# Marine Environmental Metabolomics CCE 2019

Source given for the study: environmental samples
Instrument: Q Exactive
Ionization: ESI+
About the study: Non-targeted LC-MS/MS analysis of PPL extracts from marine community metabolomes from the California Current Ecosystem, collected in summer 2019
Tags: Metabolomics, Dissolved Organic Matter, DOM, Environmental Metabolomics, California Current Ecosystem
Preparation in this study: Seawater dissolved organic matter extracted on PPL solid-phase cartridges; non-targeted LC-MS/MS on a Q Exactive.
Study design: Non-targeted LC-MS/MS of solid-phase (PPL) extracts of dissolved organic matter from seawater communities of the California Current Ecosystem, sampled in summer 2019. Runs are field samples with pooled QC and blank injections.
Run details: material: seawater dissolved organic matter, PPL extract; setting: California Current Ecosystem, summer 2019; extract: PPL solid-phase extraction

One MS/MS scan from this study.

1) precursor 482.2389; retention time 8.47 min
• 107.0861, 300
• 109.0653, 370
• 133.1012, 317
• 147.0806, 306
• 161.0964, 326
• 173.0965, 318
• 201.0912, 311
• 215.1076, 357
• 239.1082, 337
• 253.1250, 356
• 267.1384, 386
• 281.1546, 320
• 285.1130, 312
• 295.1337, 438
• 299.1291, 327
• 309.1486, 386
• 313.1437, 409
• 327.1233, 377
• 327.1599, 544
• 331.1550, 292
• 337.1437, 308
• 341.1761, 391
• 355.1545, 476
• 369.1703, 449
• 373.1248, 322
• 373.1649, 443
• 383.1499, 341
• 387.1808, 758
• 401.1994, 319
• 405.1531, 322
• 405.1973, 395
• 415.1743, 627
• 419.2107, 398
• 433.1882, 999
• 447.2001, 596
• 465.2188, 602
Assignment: Main product ions: 433.1882 C23H29O8+, 387.1808 C22H27O6+. Composition C24H36NO9+; not identified further. Confidence 1.00.
